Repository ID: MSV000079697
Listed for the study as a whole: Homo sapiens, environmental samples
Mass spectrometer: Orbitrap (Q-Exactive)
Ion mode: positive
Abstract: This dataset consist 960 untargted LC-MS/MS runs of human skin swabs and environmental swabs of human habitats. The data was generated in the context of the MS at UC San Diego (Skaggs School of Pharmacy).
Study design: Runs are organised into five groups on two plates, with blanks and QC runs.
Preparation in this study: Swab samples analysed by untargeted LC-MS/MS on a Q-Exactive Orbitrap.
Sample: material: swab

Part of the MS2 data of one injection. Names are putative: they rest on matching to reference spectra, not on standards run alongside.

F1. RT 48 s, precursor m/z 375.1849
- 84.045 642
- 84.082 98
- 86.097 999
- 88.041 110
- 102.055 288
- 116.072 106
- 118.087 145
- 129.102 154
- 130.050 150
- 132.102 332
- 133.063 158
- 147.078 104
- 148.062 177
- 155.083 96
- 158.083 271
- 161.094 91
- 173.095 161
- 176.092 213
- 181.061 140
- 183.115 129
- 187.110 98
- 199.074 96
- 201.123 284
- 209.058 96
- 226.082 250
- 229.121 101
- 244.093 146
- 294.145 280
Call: C15H27N4O7+; most likely C15H26N4O7 as [M+H]+. No structure assigned. (p = 0.93).
Peaks:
- m/z 84.045 C4H6NO+
- m/z 86.097 C5H12N+
- m/z 102.055 C4H8NO2+
- m/z 118.087 C5H12NO2+
- m/z 129.102 C6H13N2O+
- m/z 130.050 C5H8NO3+
- m/z 132.102 C6H14NO2+
- m/z 133.063 C7H7N3+•
- m/z 147.078 C8H9N3+•
- m/z 148.062 C8H8N2O+•
- m/z 158.083 C10H10N2+•
- m/z 173.095 C10H11N3+•
- m/z 176.092 C7H14NO4+
- m/z 181.061 C8H9N2O3+
- m/z 201.123 C9H17N2O3+
- m/z 226.082 C9H12N3O4+
- m/z 229.121 C13H15N3O+•
- m/z 244.093 C9H14N3O5+
- m/z 294.145 C14H20N3O4+

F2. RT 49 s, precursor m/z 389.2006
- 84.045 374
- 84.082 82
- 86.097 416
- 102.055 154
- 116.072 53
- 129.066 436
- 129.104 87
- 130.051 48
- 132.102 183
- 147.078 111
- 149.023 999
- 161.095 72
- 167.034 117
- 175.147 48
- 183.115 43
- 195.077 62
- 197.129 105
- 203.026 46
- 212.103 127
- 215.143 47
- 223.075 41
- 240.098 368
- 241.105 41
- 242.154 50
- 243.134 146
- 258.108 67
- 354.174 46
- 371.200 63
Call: C16H29N4O7+; most likely C16H28N4O7 as [M+H]+. No structure assigned. (p = 0.95).
Peaks:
- m/z 84.045 C4H6NO+
- m/z 86.097 C5H12N+
- m/z 102.055 C4H8NO2+
- m/z 129.066 C5H9N2O2+
- m/z 132.102 C6H14NO2+
- m/z 147.078 C8H9N3+•
- m/z 149.023 C8H5O3+
- m/z 167.034 C8H7O4+
- m/z 195.077 C9H11N2O3+
- m/z 197.129 C10H17N2O2+
- m/z 212.103 C9H14N3O3+
- m/z 240.098 C10H14N3O4+
- m/z 243.134 C11H19N2O4+
- m/z 258.108 C10H16N3O5+
Structure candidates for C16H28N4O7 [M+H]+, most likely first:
- 17% Glu-Gln-Leu, CC(C)CC(NC(=O)C(CCC(N)=O)NC(=O)C(N)CCC(=O)O)C(=O)O
- 6% Gln-Glu-Leu, CC(C)CC(NC(=O)C(CCC(=O)O)NC(=O)C(N)CCC(N)=O)C(=O)O
- 4% Glu-Gln-Ile, CCC(C)C(NC(=O)C(CCC(N)=O)NC(=O)C(N)CCC(=O)O)C(=O)O
- 73% something else

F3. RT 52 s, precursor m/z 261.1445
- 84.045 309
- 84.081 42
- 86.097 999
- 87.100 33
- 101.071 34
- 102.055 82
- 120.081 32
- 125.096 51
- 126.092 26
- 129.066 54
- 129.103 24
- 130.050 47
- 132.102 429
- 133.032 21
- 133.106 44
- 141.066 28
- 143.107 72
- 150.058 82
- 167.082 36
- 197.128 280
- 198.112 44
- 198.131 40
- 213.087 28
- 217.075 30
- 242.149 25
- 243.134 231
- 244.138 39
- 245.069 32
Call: C11H21N2O5+; most likely C11H20N2O5 as [M+H]+. No structure assigned. (p = 0.96).
Peaks:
- m/z 84.045 C4H6NO+
- m/z 84.081 C5H10N+
- m/z 86.097 C5H12N+
- m/z 102.055 C4H8NO2+
- m/z 125.096 C8H13O+
- m/z 129.066 C5H9N2O2+
- m/z 130.050 C5H8NO3+
- m/z 132.102 C6H14NO2+
- m/z 143.107 C8H15O2+
- m/z 197.128 C10H17N2O2+
- m/z 198.112 C10H16NO3+
- m/z 243.134 C11H19N2O4+
Structure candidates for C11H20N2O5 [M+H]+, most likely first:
- 43% glutamylisoleucine, CCC(C)C(NC(=O)C(N)CCC(=O)O)C(=O)O
- 3% Glu-Leu, CC(C)CC(NC(=O)C(N)CCC(=O)O)C(=O)O
- 3% gamma-Glu-Ile, CCC(C)C(NC(=O)CCC(N)C(=O)O)C(=O)O
- 51% something else

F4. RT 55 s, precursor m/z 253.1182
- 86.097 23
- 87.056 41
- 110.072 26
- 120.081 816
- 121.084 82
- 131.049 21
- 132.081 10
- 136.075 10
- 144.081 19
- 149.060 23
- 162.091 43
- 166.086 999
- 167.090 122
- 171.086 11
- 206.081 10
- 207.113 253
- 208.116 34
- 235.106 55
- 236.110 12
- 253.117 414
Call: C12H16N2O4, [M+H]+: Ser-phe or an isomer (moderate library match). NC(CO)C(=O)NC(Cc1ccccc1)C(=O)O.
Peaks:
- m/z 86.097 C5H12N+
- m/z 87.056 C3H7N2O+
- m/z 120.081 C8H10N+
- m/z 131.049 C9H7O+
- m/z 136.075 C8H10NO+
- m/z 144.081 C10H10N+
- m/z 149.060 C9H9O2+
- m/z 162.091 C10H12NO+
- m/z 166.086 C9H12NO2+
- m/z 207.113 C11H15N2O2+
- m/z 253.117 C12H17N2O4+ precursor

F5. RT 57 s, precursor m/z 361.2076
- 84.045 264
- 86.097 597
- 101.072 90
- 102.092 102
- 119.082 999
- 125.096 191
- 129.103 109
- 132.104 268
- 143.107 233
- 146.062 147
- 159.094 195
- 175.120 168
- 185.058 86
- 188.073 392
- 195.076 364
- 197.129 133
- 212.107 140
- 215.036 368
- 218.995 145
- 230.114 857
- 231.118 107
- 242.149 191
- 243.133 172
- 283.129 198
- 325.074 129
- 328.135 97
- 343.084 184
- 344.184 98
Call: C15H29N4O6+; most likely C15H28N4O6 as [M+H]+. No structure assigned. (p = 0.92).
Peaks:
- m/z 84.045 C4H6NO+
- m/z 86.097 C5H12N+
- m/z 102.092 C5H12NO+
- m/z 119.082 C4H11N2O2+
- m/z 125.096 C8H13O+
- m/z 129.103 C6H13N2O+
- m/z 143.107 C8H15O2+
- m/z 175.120 C6H15N4O2+
- m/z 195.076 C9H11N2O3+
- m/z 197.129 C10H17N2O2+
- m/z 212.107 C14H14NO+
- m/z 230.114 C9H16N3O4+
- m/z 242.149 C11H20N3O3+
- m/z 243.133 C11H19N2O4+
- m/z 283.129 C13H19N2O5+

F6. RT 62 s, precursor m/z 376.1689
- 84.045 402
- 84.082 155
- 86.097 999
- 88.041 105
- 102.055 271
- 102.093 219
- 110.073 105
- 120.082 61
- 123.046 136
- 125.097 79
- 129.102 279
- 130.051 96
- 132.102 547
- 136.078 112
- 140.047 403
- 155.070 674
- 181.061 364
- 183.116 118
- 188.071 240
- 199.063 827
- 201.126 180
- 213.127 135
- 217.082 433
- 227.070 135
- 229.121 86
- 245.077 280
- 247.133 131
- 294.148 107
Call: C15H26N3O8+; most likely C15H25N3O8 as [M+H]+. No structure assigned. Class: Polypeptides. (p = 0.96).
Peaks:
- m/z 84.045 C4H6NO+
- m/z 86.097 C5H12N+
- m/z 102.055 C4H8NO2+
- m/z 125.097 C8H13O+
- m/z 129.102 C6H13N2O+
- m/z 132.102 C6H14NO2+
- m/z 140.047 C7H8O3+•
- m/z 155.070 C8H11O3+
- m/z 181.061 C8H9N2O3+
- m/z 188.071 C11H10NO2+
- m/z 199.063 C12H9NO2+•
- m/z 201.126 C12H15N3+•
- m/z 213.127 C13H15N3+•
- m/z 217.082 C8H13N2O5+
- m/z 227.070 C14H11O3+
- m/z 245.077 C9H13N2O6+
- m/z 247.133 C13H17N3O2+•

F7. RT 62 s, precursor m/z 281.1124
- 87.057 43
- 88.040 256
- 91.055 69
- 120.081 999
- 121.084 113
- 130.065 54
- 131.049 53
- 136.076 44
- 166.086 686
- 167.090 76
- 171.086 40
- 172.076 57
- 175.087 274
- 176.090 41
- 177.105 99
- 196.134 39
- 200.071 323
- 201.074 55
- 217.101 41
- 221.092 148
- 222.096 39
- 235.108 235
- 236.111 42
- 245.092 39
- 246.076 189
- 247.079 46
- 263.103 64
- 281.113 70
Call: C13H16N2O5, seen as [M+H]+. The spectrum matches Asp-Phe, NC(CC(=O)O)C(=O)NC(Cc1ccccc1)C(=O)O (MSI level 2).
Peaks:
- m/z 88.040 C3H6NO2+
- m/z 91.055 C7H7+ benzyl/tropylium
- m/z 120.081 C8H10N+ phenylalanine immonium
- m/z 130.065 C9H8N+
- m/z 131.049 C9H7O+
- m/z 166.086 C9H12NO2+ (*NC(Cc1ccccc1)C(=O)O)
- m/z 172.076 C11H10NO+
- m/z 175.087 C10H11N2O+
- m/z 200.071 C12H10NO2+
- m/z 221.092 C11H13N2O3+ (*C(N)C(=O)NC(Cc1ccccc1)C(=O)O)
- m/z 235.108 C12H15N2O3+
- m/z 245.092 C13H13N2O3+
- m/z 246.076 C13H12NO4+
- m/z 263.103 C13H15N2O4+
- m/z 281.113 C13H17N2O5+ precursor

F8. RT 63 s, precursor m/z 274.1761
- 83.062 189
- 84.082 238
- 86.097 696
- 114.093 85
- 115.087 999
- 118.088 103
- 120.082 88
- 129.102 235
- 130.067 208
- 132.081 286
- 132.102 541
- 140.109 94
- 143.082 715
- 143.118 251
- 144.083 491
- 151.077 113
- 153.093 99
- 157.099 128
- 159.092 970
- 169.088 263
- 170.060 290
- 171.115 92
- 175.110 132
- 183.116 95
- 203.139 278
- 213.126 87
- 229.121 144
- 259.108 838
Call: C12H24N3O4+; most likely C12H23N3O4 as [M+H]+. No structure assigned. (p = 0.91).
Peaks:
- m/z 86.097 C5H12N+
- m/z 115.087 C5H11N2O+
- m/z 129.102 C6H13N2O+
- m/z 132.081 C9H10N+
- m/z 132.102 C6H14NO2+
- m/z 143.082 C6H11N2O2+
- m/z 143.118 C7H15N2O+
- m/z 159.092 C10H11N2+
- m/z 175.110 C10H13N3+•
- m/z 203.139 C9H19N2O3+

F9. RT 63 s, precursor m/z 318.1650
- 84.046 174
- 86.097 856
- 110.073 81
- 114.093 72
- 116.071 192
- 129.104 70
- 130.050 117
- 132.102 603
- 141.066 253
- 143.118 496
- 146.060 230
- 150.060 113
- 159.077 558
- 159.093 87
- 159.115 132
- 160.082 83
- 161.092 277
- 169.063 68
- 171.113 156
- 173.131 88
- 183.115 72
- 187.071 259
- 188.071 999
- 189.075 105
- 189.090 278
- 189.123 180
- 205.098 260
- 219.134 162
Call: C13H24N3O6+; most likely C13H23N3O6 as [M+H]+. No structure assigned. (p = 0.97).
Peaks:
- m/z 86.097 C5H12N+
- m/z 116.071 C5H10NO2+
- m/z 130.050 C5H8NO3+
- m/z 132.102 C6H14NO2+
- m/z 141.066 C6H9N2O2+
- m/z 143.118 C7H15N2O+
- m/z 146.060 C9H8NO+
- m/z 159.077 C6H11N2O3+
- m/z 161.092 C6H13N2O3+
- m/z 171.113 C8H15N2O2+
- m/z 187.071 C7H11N2O4+
- m/z 188.071 C11H10NO2+
- m/z 189.090 C10H11N3O+•
- m/z 189.123 C8H17N2O3+
- m/z 205.098 C11H13N2O2+
- m/z 219.134 C9H19N2O4+

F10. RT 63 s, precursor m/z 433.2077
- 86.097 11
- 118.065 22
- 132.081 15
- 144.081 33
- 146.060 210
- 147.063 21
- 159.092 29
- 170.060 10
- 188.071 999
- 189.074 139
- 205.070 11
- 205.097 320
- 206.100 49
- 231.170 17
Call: C21H29N4O6+; most likely C21H28N4O6 as [M+H]+. No structure assigned. (p = 0.98).
Peaks:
- m/z 146.060 C9H8NO+
- m/z 188.071 C11H10NO2+
- m/z 205.097 C11H13N2O2+

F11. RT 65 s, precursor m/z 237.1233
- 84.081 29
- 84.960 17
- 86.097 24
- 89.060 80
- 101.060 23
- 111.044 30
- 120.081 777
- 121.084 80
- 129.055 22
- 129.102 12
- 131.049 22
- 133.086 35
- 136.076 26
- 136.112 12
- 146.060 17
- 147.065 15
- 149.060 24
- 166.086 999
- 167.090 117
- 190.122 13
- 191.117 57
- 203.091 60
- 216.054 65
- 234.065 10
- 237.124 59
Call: C12H17N2O3+; most likely C12H16N2O3 as [M+H]+. No structure assigned. (p = 0.97).
Peaks:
- m/z 120.081 C8H10N+
- m/z 166.086 C9H12NO2+
- m/z 191.117 C11H15N2O+
- m/z 237.124 C12H17N2O3+ precursor
Structure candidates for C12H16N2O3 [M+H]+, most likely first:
- 30% Ala-phe, CC(N)C(=O)NC(Cc1ccccc1)C(=O)O
- 70% something else

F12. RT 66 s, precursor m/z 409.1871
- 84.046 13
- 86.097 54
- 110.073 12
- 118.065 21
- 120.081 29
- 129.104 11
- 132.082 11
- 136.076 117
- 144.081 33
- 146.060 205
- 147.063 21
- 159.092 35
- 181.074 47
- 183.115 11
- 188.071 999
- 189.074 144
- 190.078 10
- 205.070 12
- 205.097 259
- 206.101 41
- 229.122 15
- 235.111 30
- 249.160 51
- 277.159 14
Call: Composition C22H25N4O4+; not identified further. (p = 0.99).
Peaks:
- m/z 86.097 C5H12N+
- m/z 136.076 C8H10NO+
- m/z 146.060 C9H8NO+
- m/z 188.071 C11H10NO2+
- m/z 205.097 C11H13N2O2+
- m/z 249.160 C14H21N2O2+
Structure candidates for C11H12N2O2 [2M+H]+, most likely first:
- 30% Tryptophan, NC(Cc1c[nH]c2ccccc12)C(=O)O
- 70% something else

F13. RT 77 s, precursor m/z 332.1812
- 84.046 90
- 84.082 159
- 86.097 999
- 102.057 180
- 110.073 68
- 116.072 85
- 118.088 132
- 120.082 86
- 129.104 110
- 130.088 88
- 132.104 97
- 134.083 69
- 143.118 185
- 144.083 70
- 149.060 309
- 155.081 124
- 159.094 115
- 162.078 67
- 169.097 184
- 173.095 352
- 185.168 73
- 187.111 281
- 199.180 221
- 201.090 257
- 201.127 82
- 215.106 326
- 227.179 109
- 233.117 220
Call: C14H26N3O6+; most likely C14H25N3O6 as [M+H]+. No structure assigned. (p = 0.97).
Peaks:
- m/z 86.097 C5H12N+
- m/z 143.118 C7H15N2O+
- m/z 149.060 C9H9O2+
- m/z 155.081 C7H11N2O2+
- m/z 169.097 C8H13N2O2+
- m/z 173.095 C10H11N3+•
- m/z 187.111 C11H13N3+•
- m/z 199.180 C11H23N2O+
- m/z 215.106 C12H13N3O+•
- m/z 233.117 C12H15N3O2+•

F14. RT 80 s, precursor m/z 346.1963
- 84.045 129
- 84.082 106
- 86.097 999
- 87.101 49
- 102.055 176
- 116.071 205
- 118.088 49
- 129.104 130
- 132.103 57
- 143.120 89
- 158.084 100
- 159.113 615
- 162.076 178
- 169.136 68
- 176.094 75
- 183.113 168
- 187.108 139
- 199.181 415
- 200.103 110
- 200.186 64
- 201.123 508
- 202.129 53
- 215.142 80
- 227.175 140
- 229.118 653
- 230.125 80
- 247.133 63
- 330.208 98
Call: C15H28N3O6+; most likely C15H27N3O6 as [M+H]+. No structure assigned. (p = 0.94).
Peaks:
- m/z 84.045 C4H6NO+
- m/z 86.097 C5H12N+
- m/z 102.055 C4H8NO2+
- m/z 116.071 C5H10NO2+
- m/z 158.084 C10H10N2+•
- m/z 159.113 C7H15N2O2+
- m/z 162.076 C6H12NO4+
- m/z 183.113 C9H15N2O2+
- m/z 187.108 C8H15N2O3+
- m/z 199.181 C11H23N2O+
- m/z 200.103 C8H14N3O3+
- m/z 201.123 C9H17N2O3+
- m/z 227.175 C12H23N2O2+
- m/z 229.118 C10H17N2O4+
Structure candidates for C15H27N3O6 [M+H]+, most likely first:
- 16% Leu-Asp-Val, CC(C)CC(N)C(=O)NC(CC(=O)O)C(=O)NC(C(=O)O)C(C)C
- 6% Ile-Asp-Val, CCC(C)C(N)C(=O)NC(CC(=O)O)C(=O)NC(C(=O)O)C(C)C
- 5% Glu-Val-Val, CC(C)C(NC(=O)C(NC(=O)C(N)CCC(=O)O)C(C)C)C(=O)O
- 4% Asp-Leu-Val, CC(C)CC(NC(=O)C(N)CC(=O)O)C(=O)NC(C(=O)O)C(C)C
- 69% something else

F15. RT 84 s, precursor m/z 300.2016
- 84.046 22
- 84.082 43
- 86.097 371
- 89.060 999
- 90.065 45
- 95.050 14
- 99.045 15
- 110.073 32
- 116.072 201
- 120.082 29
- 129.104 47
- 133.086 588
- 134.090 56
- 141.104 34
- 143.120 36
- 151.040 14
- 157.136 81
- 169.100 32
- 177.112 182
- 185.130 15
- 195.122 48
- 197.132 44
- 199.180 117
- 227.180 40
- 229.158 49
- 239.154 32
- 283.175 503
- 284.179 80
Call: Composition C12H30NO7+; not identified further. (p = 1.00).
Peaks:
- m/z 89.060 C4H9O2+
- m/z 133.086 C6H13O3+
- m/z 195.122 C8H19O5+
- m/z 283.175 C12H27O7+

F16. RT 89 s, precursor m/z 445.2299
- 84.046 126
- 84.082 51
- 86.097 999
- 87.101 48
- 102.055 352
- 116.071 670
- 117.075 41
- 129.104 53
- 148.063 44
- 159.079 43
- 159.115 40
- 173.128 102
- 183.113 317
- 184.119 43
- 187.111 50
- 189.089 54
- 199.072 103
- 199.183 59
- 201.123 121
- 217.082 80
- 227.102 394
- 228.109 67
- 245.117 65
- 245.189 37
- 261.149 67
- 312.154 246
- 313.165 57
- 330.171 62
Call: C19H33N4O8+; most likely C19H32N4O8 as [M+H]+. No structure assigned. (p = 0.97).
Peaks:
- m/z 86.097 C5H12N+
- m/z 102.055 C4H8NO2+
- m/z 116.071 C5H10NO2+
- m/z 173.128 C8H17N2O2+
- m/z 183.113 C9H15N2O2+
- m/z 199.072 C8H11N2O4+
- m/z 201.123 C9H17N2O3+
- m/z 217.082 C8H13N2O5+
- m/z 227.102 C10H15N2O4+
- m/z 261.149 C16H21O3+
- m/z 312.154 C14H22N3O5+

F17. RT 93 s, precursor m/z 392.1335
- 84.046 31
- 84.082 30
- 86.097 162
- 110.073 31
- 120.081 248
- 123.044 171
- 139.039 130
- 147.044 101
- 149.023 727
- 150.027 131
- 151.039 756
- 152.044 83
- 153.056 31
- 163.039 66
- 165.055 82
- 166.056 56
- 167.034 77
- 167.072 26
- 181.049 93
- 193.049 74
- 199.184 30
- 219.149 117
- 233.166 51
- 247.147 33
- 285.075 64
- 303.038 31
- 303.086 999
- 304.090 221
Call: Composition C19H22NO8+; not identified further. (p = 0.96).
Peaks:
- m/z 123.044 C7H7O2+
- m/z 139.039 C7H7O3+
- m/z 147.044 C9H7O2+
- m/z 149.023 C8H5O3+
- m/z 151.039 C8H7O3+
- m/z 163.039 C9H7O3+
- m/z 165.055 C9H9O3+
- m/z 167.034 C8H7O4+
- m/z 181.049 C9H9O4+
- m/z 193.049 C10H9O4+
- m/z 285.075 C16H13O5+
- m/z 303.086 C16H15O6+

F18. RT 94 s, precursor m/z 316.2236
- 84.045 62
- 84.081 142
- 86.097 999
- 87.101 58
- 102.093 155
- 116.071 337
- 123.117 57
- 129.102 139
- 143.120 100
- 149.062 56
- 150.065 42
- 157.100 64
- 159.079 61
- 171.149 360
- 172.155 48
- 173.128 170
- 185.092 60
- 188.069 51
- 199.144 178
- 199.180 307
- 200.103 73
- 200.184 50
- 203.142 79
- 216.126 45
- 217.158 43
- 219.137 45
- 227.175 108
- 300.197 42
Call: C15H30N3O4+; most likely C15H29N3O4 as [M+H]+. No structure assigned. (p = 0.96).
Peaks:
- m/z 84.045 C4H6NO+
- m/z 84.081 C5H10N+
- m/z 86.097 C5H12N+
- m/z 116.071 C5H10NO2+
- m/z 123.117 C9H15+
- m/z 129.102 C6H13N2O+
- m/z 171.149 C9H19N2O+
- m/z 173.128 C8H17N2O2+
- m/z 185.092 C8H13N2O3+
- m/z 199.144 C10H19N2O2+
- m/z 199.180 C11H23N2O+
- m/z 200.103 C8H14N3O3+
- m/z 219.137 C14H19O2+
- m/z 227.175 C12H23N2O2+
Structure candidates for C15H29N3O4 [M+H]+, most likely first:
- 13% Leu-Leu-Ala, CC(C)CC(N)C(=O)NC(CC(C)C)C(=O)NC(C)C(=O)O
- 6% Leu-Ile-Ala, CCC(C)C(NC(=O)C(N)CC(C)C)C(=O)NC(C)C(=O)O
- 5% Ile-Leu-Ala, CCC(C)C(N)C(=O)NC(CC(C)C)C(=O)NC(C)C(=O)O
- 4% Ile-Ile-Ala, CCC(C)C(N)C(=O)NC(C(=O)NC(C)C(=O)O)C(C)CC
- 72% something else

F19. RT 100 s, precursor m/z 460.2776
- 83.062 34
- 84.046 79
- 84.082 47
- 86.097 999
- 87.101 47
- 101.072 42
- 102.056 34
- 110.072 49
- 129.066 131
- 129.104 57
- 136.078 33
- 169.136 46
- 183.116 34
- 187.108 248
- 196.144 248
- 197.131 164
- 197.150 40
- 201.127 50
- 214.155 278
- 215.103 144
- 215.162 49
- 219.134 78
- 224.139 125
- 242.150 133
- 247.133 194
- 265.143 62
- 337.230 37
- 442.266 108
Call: C20H38N5O7+; most likely C20H37N5O7 as [M+H]+. No structure assigned. (p = 0.94).
Peaks:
- m/z 84.082 C5H10N+
- m/z 86.097 C5H12N+
- m/z 110.072 C5H8N3+
- m/z 129.066 C5H9N2O2+
- m/z 187.108 C8H15N2O3+
- m/z 196.144 C10H18N3O+
- m/z 214.155 C10H20N3O2+
- m/z 215.103 C9H15N2O4+
- m/z 219.134 C9H19N2O4+
- m/z 224.139 C11H18N3O2+
- m/z 242.150 C11H20N3O3+
- m/z 247.133 C15H19O3+
- m/z 265.143 C15H21O4+
- m/z 442.266 C20H36N5O6+

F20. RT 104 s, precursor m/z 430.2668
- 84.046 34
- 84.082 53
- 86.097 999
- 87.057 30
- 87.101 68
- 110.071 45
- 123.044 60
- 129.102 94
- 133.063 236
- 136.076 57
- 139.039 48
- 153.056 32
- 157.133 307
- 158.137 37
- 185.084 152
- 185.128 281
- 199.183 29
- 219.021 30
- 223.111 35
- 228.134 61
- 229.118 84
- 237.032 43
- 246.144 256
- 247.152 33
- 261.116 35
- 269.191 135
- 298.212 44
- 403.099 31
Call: C19H36N5O6+; most likely C19H35N5O6 as [M+H]+. No structure assigned. (p = 0.95).
Peaks:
- m/z 86.097 C5H12N+
- m/z 110.071 C5H8N3+
- m/z 123.044 C7H7O2+
- m/z 129.102 C6H13N2O+
- m/z 133.063 C7H7N3+•
- m/z 136.076 C8H10NO+
- m/z 139.039 C7H7O3+
- m/z 157.133 C8H17N2O+
- m/z 185.084 C12H11NO+•
- m/z 185.128 C9H17N2O2+
- m/z 228.134 C10H18N3O3+
- m/z 229.118 C10H17N2O4+
- m/z 246.144 C10H20N3O4+
- m/z 298.212 C15H28N3O3+
